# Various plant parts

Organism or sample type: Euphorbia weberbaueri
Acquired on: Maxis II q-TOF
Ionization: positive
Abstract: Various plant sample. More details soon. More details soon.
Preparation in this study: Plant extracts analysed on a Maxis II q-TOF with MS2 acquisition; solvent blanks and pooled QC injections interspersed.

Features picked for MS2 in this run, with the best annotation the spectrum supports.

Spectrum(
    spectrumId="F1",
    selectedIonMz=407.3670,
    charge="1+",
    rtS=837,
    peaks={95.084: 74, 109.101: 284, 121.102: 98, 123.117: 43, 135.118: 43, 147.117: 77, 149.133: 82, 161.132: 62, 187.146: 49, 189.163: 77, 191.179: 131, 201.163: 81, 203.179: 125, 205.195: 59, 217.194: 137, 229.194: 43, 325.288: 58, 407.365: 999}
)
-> Ion formula C30H47+; adduct and structure open. Confidence 0.96.
Structure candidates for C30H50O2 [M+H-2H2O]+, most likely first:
  Betulin, C=C(C)C1CCC2(CO)CCC3(C)C(CCC4C5(C)CCC(O)C(C)(C)C5CCC43C)C12: 0.13
  not listed: 0.87
Fragment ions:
  407.365 = C30H47+ (precursor)
  325.288 = C24H37+ (C6H10 lost)
  229.194 = C17H25+ (C13H22 lost)
  217.194 = C16H25+ (C14H22 lost)
  205.195 = C15H25+
  203.179 = C15H23+
  201.163 = C15H21+
  191.179 = C14H23+
  189.163 = C14H21+
  187.146 = C14H19+
  161.132 = C12H17+
  149.133 = C11H17+
  147.117 = C11H15+
  135.118 = C10H15+
  123.117 = C9H15+
  121.102 = C9H13+
  109.101 = C8H13+
  95.084 = C7H11+

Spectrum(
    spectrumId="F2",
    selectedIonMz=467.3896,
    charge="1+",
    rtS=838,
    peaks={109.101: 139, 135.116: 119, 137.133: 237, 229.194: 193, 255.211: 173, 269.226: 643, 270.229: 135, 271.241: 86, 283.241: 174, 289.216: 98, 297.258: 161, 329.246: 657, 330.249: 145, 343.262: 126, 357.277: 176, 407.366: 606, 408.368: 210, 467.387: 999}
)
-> Ion formula C32H51O2+; adduct and structure open. Confidence 0.94.
Fragment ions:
  467.387 = C32H51O2+ (precursor)
  407.366 = C30H47+ (C2H4O2 lost)
  357.277 = C24H37O2+ (C8H14 lost)
  343.262 = C23H35O2+ (C9H16 lost)
  329.246 = C22H33O2+ (C10H18 lost)
  297.258 = C22H33+ (C10H18O2 lost)
  289.216 = C19H29O2+ (C13H22 lost)
  283.241 = C21H31+ (C11H20O2 lost)
  271.241 = C20H31+ (C12H20O2 lost)
  269.226 = C20H29+ (C12H22O2 lost)
  255.211 = C19H27+
  229.194 = C17H25+
  137.133 = C10H17+
  135.116 = C10H15+
  109.101 = C8H13+

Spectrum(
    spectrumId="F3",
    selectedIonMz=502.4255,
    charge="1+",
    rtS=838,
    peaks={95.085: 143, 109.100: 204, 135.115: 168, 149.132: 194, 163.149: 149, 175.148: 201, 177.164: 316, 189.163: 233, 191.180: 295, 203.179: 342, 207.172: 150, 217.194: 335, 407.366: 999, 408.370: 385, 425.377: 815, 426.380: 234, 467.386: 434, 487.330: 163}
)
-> Ion C32H56NO3+, likely [M+NH4]+ of C32H52O3; structure open. Confidence 0.97.
Fragment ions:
  467.386 = C32H51O2+ (H2O + NH3 lost)
  425.377 = C30H49O+ (C2H7NO2 lost)
  407.366 = C30H47+ (C2H9NO3 lost)
  217.194 = C16H25+
  207.172 = C14H23O+
  203.179 = C15H23+
  191.180 = C14H23+
  189.163 = C14H21+
  177.164 = C13H21+
  175.148 = C13H19+
  163.149 = C12H19+
  149.132 = C11H17+
  135.115 = C10H15+
  109.100 = C8H13+
  95.085 = C7H11+

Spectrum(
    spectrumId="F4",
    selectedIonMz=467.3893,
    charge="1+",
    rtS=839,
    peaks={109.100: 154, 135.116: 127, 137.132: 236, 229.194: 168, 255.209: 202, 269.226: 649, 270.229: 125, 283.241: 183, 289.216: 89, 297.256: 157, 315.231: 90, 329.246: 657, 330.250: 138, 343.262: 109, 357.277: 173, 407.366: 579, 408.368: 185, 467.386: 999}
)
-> Ion formula C32H51O2+; adduct and structure open. Confidence 0.94.
Fragment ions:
  467.386 = C32H51O2+ (precursor)
  407.366 = C30H47+ (C2H4O2 lost)
  357.277 = C24H37O2+ (C8H14 lost)
  343.262 = C23H35O2+ (C9H16 lost)
  329.246 = C22H33O2+ (C10H18 lost)
  315.231 = C21H31O2+ (C11H20 lost)
  297.256 = C22H33+ (C10H18O2 lost)
  289.216 = C19H29O2+ (C13H22 lost)
  283.241 = C21H31+ (C11H20O2 lost)
  269.226 = C20H29+ (C12H22O2 lost)
  255.209 = C19H27+
  229.194 = C17H25+
  137.132 = C10H17+
  135.116 = C10H15+
  109.100 = C8H13+

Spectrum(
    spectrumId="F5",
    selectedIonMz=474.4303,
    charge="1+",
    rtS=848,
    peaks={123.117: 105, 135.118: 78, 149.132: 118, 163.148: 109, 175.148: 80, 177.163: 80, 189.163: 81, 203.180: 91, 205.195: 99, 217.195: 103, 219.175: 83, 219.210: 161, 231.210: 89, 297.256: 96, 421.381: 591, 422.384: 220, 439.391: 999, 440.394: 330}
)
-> Ion C31H56NO2+, likely [M+NH4]+ of C31H52O2; structure open. Confidence 0.99.
Fragment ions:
  439.391 = C31H51O+ (H2O + NH3 lost)
  421.381 = C31H49+ (2 H2O + NH3 lost)
  231.210 = C17H27+
  219.210 = C16H27+
  219.175 = C15H23O+
  217.195 = C16H25+
  205.195 = C15H25+
  203.180 = C15H23+
  189.163 = C14H21+
  177.163 = C13H21+
  175.148 = C13H19+
  163.148 = C12H19+
  149.132 = C11H17+
  135.118 = C10H15+
  123.117 = C9H15+

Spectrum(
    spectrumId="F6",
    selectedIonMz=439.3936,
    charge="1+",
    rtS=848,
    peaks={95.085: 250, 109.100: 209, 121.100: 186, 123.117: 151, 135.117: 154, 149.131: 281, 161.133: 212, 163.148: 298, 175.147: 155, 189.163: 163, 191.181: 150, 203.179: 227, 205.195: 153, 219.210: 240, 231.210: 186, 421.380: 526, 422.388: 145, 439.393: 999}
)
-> Ion formula C31H51O+; adduct and structure open. Likely class: Prenol lipids. Confidence 1.00.
Fragment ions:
  439.393 = C31H51O+ (precursor)
  421.380 = C31H49+ (H2O lost)
  231.210 = C17H27+
  219.210 = C16H27+
  205.195 = C15H25+
  203.179 = C15H23+
  191.181 = C14H23+
  189.163 = C14H21+
  175.147 = C13H19+
  163.148 = C12H19+
  161.133 = C12H17+
  149.131 = C11H17+
  135.117 = C10H15+
  123.117 = C9H15+
  121.100 = C9H13+
  109.100 = C8H13+
  95.085 = C7H11+

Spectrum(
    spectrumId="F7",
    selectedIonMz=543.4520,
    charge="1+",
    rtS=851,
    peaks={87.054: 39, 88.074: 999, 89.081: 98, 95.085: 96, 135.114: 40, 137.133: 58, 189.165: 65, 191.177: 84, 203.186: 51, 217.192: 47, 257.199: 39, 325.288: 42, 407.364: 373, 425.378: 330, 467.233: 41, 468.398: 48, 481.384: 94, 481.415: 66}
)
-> Ion formula C34H59N2O3+; adduct and structure open. Another ion of the same compound would help confirm this. Confidence 0.97.
Fragment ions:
  481.415 = C32H53N2O+ (C2H6O2 lost)
  425.378 = C30H49O+ (C4H10N2O2 lost)
  191.177 = C14H23+
  189.165 = C14H21+
  137.133 = C10H17+
  135.114 = C5H15N2O2+
  95.085 = C7H11+
  88.074 = C4H10NO+

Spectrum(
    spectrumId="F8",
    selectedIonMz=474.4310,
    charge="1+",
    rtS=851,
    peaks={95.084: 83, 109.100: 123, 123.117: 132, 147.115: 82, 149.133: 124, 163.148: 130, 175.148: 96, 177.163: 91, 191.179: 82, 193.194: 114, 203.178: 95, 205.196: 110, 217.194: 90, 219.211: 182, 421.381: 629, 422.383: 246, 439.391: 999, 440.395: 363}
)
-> Ion C31H56NO2+, likely [M+NH4]+ of C31H52O2; structure open. Confidence 0.99.
Fragment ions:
  439.391 = C31H51O+ (H2O + NH3 lost)
  421.381 = C31H49+ (2 H2O + NH3 lost)
  219.211 = C16H27+
  217.194 = C16H25+
  205.196 = C15H25+
  203.178 = C15H23+
  193.194 = C14H25+
  191.179 = C14H23+
  177.163 = C13H21+
  175.148 = C13H19+
  163.148 = C12H19+
  149.133 = C11H17+
  147.115 = C11H15+
  123.117 = C9H15+
  109.100 = C8H13+
  95.084 = C7H11+

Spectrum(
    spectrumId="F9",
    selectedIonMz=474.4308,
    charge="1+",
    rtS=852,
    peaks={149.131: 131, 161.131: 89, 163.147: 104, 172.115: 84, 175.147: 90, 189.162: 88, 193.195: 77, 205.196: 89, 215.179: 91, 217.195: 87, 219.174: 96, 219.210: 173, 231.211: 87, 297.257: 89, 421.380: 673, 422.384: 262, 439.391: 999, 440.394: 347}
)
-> Ion C31H56NO2+, likely [M+NH4]+ of C31H52O2; structure open. Confidence 0.99.
Fragment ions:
  439.391 = C31H51O+ (H2O + NH3 lost)
  421.380 = C31H49+ (2 H2O + NH3 lost)
  231.211 = C17H27+
  219.210 = C16H27+
  219.174 = C15H23O+
  217.195 = C16H25+
  215.179 = C16H23+
  205.196 = C15H25+
  193.195 = C14H25+
  189.162 = C14H21+
  175.147 = C13H19+
  163.147 = C12H19+
  161.131 = C12H17+
  149.131 = C11H17+

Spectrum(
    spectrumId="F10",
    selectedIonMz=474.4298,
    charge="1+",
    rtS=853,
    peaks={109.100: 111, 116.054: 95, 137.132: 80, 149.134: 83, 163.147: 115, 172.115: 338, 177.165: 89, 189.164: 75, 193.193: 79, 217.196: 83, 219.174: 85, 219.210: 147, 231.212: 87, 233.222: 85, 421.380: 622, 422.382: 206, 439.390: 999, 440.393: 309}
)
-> Ion C31H56NO2+, likely [M+NH4]+ of C31H52O2; structure open. Confidence 0.98.
Fragment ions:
  439.390 = C31H51O+ (H2O + NH3 lost)
  421.380 = C31H49+ (2 H2O + NH3 lost)
  231.212 = C17H27+
  219.210 = C16H27+
  219.174 = C15H23O+
  217.196 = C16H25+
  193.193 = C14H25+
  189.164 = C14H21+
  177.165 = C13H21+
  163.147 = C12H19+
  137.132 = C10H17+
  109.100 = C8H13+

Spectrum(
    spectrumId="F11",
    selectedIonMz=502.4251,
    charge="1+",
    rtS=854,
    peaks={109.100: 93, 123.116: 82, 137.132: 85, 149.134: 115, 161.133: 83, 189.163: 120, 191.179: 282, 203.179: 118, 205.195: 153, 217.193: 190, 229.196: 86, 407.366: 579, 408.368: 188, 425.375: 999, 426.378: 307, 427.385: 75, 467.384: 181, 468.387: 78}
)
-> Ion C32H56NO3+, likely [M+NH4]+ of C32H52O3; structure open. Confidence 0.98.
Fragment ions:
  467.384 = C32H51O2+ (H2O + NH3 lost)
  425.375 = C30H49O+ (C2H7NO2 lost)
  407.366 = C30H47+ (C2H9NO3 lost)
  229.196 = C17H25+
  217.193 = C16H25+
  205.195 = C15H25+
  203.179 = C15H23+
  191.179 = C14H23+
  189.163 = C14H21+
  161.133 = C12H17+
  137.132 = C10H17+
  123.116 = C9H15+
  109.100 = C8H13+

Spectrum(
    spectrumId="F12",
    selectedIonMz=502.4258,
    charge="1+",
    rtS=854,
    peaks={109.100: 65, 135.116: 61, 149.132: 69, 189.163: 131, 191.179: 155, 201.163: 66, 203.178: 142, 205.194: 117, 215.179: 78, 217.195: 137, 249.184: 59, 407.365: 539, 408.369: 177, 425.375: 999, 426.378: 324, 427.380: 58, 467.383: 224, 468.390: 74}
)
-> Ion C32H56NO3+, likely [M+NH4]+ of C32H52O3; structure open. Confidence 0.97.
Fragment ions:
  467.383 = C32H51O2+ (H2O + NH3 lost)
  425.375 = C30H49O+ (C2H7NO2 lost)
  407.365 = C30H47+ (C2H9NO3 lost)
  249.184 = C16H25O2+
  217.195 = C16H25+
  215.179 = C16H23+
  205.194 = C15H25+
  203.178 = C15H23+
  201.163 = C15H21+
  191.179 = C14H23+
  189.163 = C14H21+
  149.132 = C11H17+
  135.116 = C10H15+
  109.100 = C8H13+

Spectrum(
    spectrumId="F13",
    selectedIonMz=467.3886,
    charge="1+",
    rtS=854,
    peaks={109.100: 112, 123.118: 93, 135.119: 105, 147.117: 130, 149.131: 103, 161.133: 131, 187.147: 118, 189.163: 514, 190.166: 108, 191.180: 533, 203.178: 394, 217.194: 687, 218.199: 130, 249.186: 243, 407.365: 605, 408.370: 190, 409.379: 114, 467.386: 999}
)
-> Ion formula C32H51O2+; adduct and structure open. Likely class: Prenol lipids. Confidence 1.00.
Fragment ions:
  467.386 = C32H51O2+ (precursor)
  409.379 = C30H49+ (C2H2O2 lost)
  407.365 = C30H47+ (C2H4O2 lost)
  249.186 = C16H25O2+
  217.194 = C16H25+
  203.178 = C15H23+
  191.180 = C14H23+
  189.163 = C14H21+
  187.147 = C14H19+
  161.133 = C12H17+
  149.131 = C11H17+
  147.117 = C11H15+
  123.118 = C9H15+
  109.100 = C8H13+

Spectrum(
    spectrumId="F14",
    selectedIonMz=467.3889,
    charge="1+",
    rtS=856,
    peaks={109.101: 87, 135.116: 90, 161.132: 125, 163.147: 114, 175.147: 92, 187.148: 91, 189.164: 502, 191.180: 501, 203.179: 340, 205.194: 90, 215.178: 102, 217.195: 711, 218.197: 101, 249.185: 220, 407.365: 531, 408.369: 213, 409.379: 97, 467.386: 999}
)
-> Ion formula C32H51O2+; adduct and structure open. Likely class: Prenol lipids. Confidence 1.00.
Fragment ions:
  467.386 = C32H51O2+ (precursor)
  409.379 = C30H49+ (C2H2O2 lost)
  407.365 = C30H47+ (C2H4O2 lost)
  249.185 = C16H25O2+
  217.195 = C16H25+
  215.178 = C16H23+
  205.194 = C15H25+
  203.179 = C15H23+
  191.180 = C14H23+
  189.164 = C14H21+
  187.148 = C14H19+
  175.147 = C13H19+
  163.147 = C12H19+
  161.132 = C12H17+
  135.116 = C10H15+
  109.101 = C8H13+

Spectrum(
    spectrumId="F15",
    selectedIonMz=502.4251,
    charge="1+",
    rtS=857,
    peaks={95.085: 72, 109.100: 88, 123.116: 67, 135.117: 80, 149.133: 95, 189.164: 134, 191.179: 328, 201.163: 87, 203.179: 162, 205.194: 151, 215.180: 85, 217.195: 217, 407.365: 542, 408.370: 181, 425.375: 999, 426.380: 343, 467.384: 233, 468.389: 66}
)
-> Ion C32H56NO3+, likely [M+NH4]+ of C32H52O3; structure open. Confidence 0.98.
Fragment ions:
  467.384 = C32H51O2+ (H2O + NH3 lost)
  425.375 = C30H49O+ (C2H7NO2 lost)
  407.365 = C30H47+ (C2H9NO3 lost)
  217.195 = C16H25+
  215.180 = C16H23+
  205.194 = C15H25+
  203.179 = C15H23+
  201.163 = C15H21+
  191.179 = C14H23+
  189.164 = C14H21+
  149.133 = C11H17+
  135.117 = C10H15+
  123.116 = C9H15+
  109.100 = C8H13+
  95.085 = C7H11+

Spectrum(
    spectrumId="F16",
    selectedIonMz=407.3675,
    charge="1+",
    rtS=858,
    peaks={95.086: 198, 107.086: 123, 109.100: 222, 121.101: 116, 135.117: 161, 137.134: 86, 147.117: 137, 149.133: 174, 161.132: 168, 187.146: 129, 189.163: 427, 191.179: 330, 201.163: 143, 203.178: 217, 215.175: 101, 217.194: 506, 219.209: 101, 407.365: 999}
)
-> Ion formula C30H47+; adduct and structure open. Confidence 0.96.
Structure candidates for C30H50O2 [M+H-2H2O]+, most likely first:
  Betulin, C=C(C)C1CCC2(CO)CCC3(C)C(CCC4C5(C)CCC(O)C(C)(C)C5CCC43C)C12: 0.13
  not listed: 0.87
Fragment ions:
  407.365 = C30H47+ (precursor)
  219.209 = C16H27+ (C14H20 lost)
  217.194 = C16H25+ (C14H22 lost)
  203.178 = C15H23+
  201.163 = C15H21+
  191.179 = C14H23+
  189.163 = C14H21+
  187.146 = C14H19+
  161.132 = C12H17+
  149.133 = C11H17+
  147.117 = C11H15+
  137.134 = C10H17+
  135.117 = C10H15+
  121.101 = C9H13+
  109.100 = C8H13+
  107.086 = C8H11+
  95.086 = C7H11+

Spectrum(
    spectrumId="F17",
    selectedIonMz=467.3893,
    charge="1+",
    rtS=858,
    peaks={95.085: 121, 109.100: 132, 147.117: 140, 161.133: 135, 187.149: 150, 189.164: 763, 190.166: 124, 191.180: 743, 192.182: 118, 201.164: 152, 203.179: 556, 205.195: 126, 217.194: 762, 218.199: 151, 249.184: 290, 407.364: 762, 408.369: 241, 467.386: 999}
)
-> Ion formula C32H51O2+; adduct and structure open. Likely class: Prenol lipids. Confidence 1.00.
Fragment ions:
  467.386 = C32H51O2+ (precursor)
  407.364 = C30H47+ (C2H4O2 lost)
  249.184 = C16H25O2+
  217.194 = C16H25+
  205.195 = C15H25+
  203.179 = C15H23+
  201.164 = C15H21+
  191.180 = C14H23+
  189.164 = C14H21+
  187.149 = C14H19+
  161.133 = C12H17+
  147.117 = C11H15+
  109.100 = C8H13+
  95.085 = C7H11+

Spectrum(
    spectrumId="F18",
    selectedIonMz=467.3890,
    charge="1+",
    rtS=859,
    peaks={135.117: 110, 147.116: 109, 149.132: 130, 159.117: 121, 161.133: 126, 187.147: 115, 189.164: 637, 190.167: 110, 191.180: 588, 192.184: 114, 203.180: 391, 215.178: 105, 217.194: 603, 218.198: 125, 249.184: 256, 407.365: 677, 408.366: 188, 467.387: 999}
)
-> Ion formula C32H51O2+; adduct and structure open. Likely class: Prenol lipids. Confidence 1.00.
Fragment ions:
  467.387 = C32H51O2+ (precursor)
  407.365 = C30H47+ (C2H4O2 lost)
  249.184 = C16H25O2+
  217.194 = C16H25+
  215.178 = C16H23+
  203.180 = C15H23+
  191.180 = C14H23+
  189.164 = C14H21+
  187.147 = C14H19+
  161.133 = C12H17+
  159.117 = C12H15+
  149.132 = C11H17+
  147.116 = C11H15+
  135.117 = C10H15+

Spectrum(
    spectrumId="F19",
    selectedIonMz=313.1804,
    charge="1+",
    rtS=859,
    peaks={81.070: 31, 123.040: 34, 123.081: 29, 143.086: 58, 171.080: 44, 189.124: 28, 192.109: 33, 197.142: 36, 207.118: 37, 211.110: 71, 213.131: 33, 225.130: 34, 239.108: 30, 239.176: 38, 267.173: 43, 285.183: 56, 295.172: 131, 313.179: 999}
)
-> Ion formula C20H25O3+; adduct and structure open. Confidence 0.96.
Fragment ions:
  313.179 = C20H25O3+ (precursor)
  295.172 = C20H23O2+ (H2O lost)
  285.183 = C19H25O2+ (CO lost)
  267.173 = C19H23O+ (CH2O2 lost)
  239.176 = C18H23+ (C2H2O3 lost)
  239.108 = C16H15O2+ (C4H10O lost)
  225.130 = C16H17O+ (C4H8O2 lost)
  211.110 = C15H15O+ (C5H10O2 lost)
  207.118 = C16H15+ (C4H10O3 lost)
  171.080 = C12H11O+ (C8H14O2 lost)
  143.086 = C11H11+ (C9H14O3 lost)
  123.081 = C8H11O+ (C12H14O2 lost)
  81.070 = C6H9+

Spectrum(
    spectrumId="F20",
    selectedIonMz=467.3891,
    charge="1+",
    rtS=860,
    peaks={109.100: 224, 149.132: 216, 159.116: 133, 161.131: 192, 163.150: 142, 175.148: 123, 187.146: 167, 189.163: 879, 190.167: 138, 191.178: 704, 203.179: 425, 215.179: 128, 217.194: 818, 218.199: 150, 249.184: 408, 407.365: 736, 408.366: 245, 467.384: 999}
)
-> Ion formula C32H51O2+; adduct and structure open. Likely class: Prenol lipids. Confidence 1.00.
Fragment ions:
  467.384 = C32H51O2+ (precursor)
  407.365 = C30H47+ (C2H4O2 lost)
  249.184 = C16H25O2+
  217.194 = C16H25+
  215.179 = C16H23+
  203.179 = C15H23+
  191.178 = C14H23+
  189.163 = C14H21+
  187.146 = C14H19+
  175.148 = C13H19+
  161.131 = C12H17+
  159.116 = C12H15+
  149.132 = C11H17+
  109.100 = C8H13+

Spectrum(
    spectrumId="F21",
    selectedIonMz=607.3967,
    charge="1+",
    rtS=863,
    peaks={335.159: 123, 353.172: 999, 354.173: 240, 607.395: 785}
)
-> Ion C36H56NaO6+, likely [M+Na]+ of C36H56O6; structure open. Likely class: Prenol lipids. Confidence 0.97.
Fragment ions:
  607.395 = C36H56NaO6+ (precursor)
  335.159 = C20H24NaO3+

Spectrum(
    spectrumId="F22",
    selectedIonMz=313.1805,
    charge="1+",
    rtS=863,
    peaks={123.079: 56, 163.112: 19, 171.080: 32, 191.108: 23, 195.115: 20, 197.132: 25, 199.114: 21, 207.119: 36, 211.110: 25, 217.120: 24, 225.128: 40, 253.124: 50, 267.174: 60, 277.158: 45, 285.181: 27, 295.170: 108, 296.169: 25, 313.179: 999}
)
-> Tentative composition C20H25O3+. Confidence 0.76.
Fragment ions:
  313.179 = C20H25O3+ (precursor)
  295.170 = C20H23O2+ (H2O lost)
  285.181 = C19H25O2+ (CO lost)
  277.158 = C20H21O+ (2 H2O lost)
  267.174 = C19H23O+ (CH2O2 lost)
  253.124 = C17H17O2+ (C3H8O lost)
  225.128 = C16H17O+ (C4H8O2 lost)
  217.120 = C14H17O2+ (C6H8O lost)
  211.110 = C15H15O+ (C5H10O2 lost)
  207.119 = C16H15+ (C4H10O3 lost)
  197.132 = C15H17+ (C5H8O3 lost)
  195.115 = C15H15+ (C5H10O3 lost)
  191.108 = C12H15O2+ (C8H10O lost)
  171.080 = C12H11O+ (C8H14O2 lost)
  163.112 = C11H15O+ (C9H10O2 lost)
  123.079 = C8H11O+ (C12H14O2 lost)

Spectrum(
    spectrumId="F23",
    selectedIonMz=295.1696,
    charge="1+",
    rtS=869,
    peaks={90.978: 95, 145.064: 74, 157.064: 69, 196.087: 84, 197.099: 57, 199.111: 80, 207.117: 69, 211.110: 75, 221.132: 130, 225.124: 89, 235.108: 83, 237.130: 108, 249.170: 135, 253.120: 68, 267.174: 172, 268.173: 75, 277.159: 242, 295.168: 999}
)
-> Ion formula C20H23O2+; adduct and structure open. Confidence 0.90.
Fragment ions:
  295.168 = C20H23O2+ (precursor)
  277.159 = C20H21O+ (H2O lost)
  267.174 = C19H23O+ (CO lost)
  253.120 = C17H17O2+ (C3H6 lost)
  221.132 = C17H17+ (C3H6O2 lost)
  211.110 = C15H15O+ (C5H8O lost)
  207.117 = C16H15+ (C4H8O2 lost)
  199.111 = C14H15O+ (C6H8O lost)
  157.064 = C11H9O+ (C9H14O lost)
  145.064 = C10H9O+ (C10H14O lost)

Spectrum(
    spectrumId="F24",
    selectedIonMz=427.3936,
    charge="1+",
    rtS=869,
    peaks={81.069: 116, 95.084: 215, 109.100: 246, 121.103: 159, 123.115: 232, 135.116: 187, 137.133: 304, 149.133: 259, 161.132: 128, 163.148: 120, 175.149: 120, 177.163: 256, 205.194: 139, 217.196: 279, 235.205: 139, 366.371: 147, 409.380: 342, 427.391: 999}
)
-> Ion C30H51O+, likely [M+H]+ of C30H50O; structure open. Likely class: Prenol lipids. Confidence 0.84.
Fragment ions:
  427.391 = C30H51O+ (precursor)
  409.380 = C30H49+ (H2O lost)
  235.205 = C16H27O+ (C14H24 lost)
  217.196 = C16H25+
  205.194 = C15H25+
  177.163 = C13H21+
  175.149 = C13H19+
  163.148 = C12H19+
  161.132 = C12H17+
  149.133 = C11H17+
  137.133 = C10H17+
  135.116 = C10H15+
  123.115 = C9H15+
  121.103 = C9H13+
  109.100 = C8H13+
  95.084 = C7H11+
  81.069 = C6H9+

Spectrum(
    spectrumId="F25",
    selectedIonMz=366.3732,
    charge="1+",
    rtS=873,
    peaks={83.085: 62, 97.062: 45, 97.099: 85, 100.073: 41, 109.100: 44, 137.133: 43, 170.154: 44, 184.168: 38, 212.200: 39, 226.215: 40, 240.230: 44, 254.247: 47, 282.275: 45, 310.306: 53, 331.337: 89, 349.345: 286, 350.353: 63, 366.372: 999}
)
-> Ion C24H48NO+, likely [M+H]+ of C24H47NO; structure open. Likely class: Fatty Acyls. Confidence 0.93.
Fragment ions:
  366.372 = C24H48NO+ (precursor)
  349.345 = C24H45O+ (NH3 lost)
  331.337 = C24H43+ (H2O + NH3 lost)
  310.306 = C20H40NO+ (C4H8 lost)
  254.247 = C16H32NO+ (C8H16 lost)
  240.230 = C15H30NO+ (C9H18 lost)
  226.215 = C14H28NO+ (C10H20 lost)
  212.200 = C13H26NO+ (C11H22 lost)
  184.168 = C11H22NO+ (C13H26 lost)
  170.154 = C10H20NO+ (C14H28 lost)
  137.133 = C10H17+
  109.100 = C8H13+
  83.085 = C6H11+

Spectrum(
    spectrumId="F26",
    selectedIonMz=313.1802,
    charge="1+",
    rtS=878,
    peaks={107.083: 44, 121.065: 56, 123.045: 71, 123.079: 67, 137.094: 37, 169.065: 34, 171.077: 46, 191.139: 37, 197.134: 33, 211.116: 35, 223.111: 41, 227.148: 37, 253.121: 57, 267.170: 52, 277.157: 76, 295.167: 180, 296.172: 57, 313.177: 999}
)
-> Ion formula C20H25O3+; adduct and structure open. Confidence 0.96.
Fragment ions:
  313.177 = C20H25O3+ (precursor)
  295.167 = C20H23O2+ (H2O lost)
  277.157 = C20H21O+ (2 H2O lost)
  253.121 = C17H17O2+ (C3H8O lost)
  223.111 = C16H15O+ (C4H10O2 lost)
  197.134 = C15H17+ (C5H8O3 lost)
  169.065 = C12H9O+ (C8H16O2 lost)
  137.094 = C9H13O+ (C11H12O2 lost)
  123.079 = C8H11O+ (C12H14O2 lost)
  123.045 = C7H7O2+ (C13H18O lost)
  121.065 = C8H9O+ (C12H16O2 lost)

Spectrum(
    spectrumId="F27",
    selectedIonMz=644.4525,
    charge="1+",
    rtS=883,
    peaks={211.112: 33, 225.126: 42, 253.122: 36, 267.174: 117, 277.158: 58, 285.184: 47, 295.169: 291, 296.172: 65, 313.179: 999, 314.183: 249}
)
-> Ion C38H62NO7+, likely [M+NH4]+ of C38H58O7; structure open. Confidence 0.93.
Fragment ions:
  313.179 = C20H25O3+
  295.169 = C20H23O2+
  285.184 = C19H25O2+
  277.158 = C20H21O+
  267.174 = C19H23O+
  225.126 = C16H17O+

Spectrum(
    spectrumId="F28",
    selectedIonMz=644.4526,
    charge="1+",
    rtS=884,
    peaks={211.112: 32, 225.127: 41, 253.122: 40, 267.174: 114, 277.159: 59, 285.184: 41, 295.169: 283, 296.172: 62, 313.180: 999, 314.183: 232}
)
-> Ion C38H62NO7+, likely [M+NH4]+ of C38H58O7; structure open. Confidence 0.93.
Fragment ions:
  313.180 = C20H25O3+
  295.169 = C20H23O2+
  285.184 = C19H25O2+
  277.159 = C20H21O+
  267.174 = C19H23O+
  225.127 = C16H17O+

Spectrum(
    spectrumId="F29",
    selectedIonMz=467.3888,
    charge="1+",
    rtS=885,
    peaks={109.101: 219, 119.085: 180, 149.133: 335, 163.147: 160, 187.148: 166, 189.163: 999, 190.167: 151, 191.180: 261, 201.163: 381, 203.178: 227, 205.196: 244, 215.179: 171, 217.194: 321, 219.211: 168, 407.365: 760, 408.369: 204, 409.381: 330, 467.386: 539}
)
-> Ion formula C32H51O2+; adduct and structure open. Likely class: Prenol lipids. Confidence 1.00.
Fragment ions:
  467.386 = C32H51O2+ (precursor)
  409.381 = C30H49+ (C2H2O2 lost)
  407.365 = C30H47+ (C2H4O2 lost)
  219.211 = C16H27+
  217.194 = C16H25+
  215.179 = C16H23+
  205.196 = C15H25+
  203.178 = C15H23+
  201.163 = C15H21+
  191.180 = C14H23+
  189.163 = C14H21+
  187.148 = C14H19+
  163.147 = C12H19+
  149.133 = C11H17+
  119.085 = C9H11+
  109.101 = C8H13+
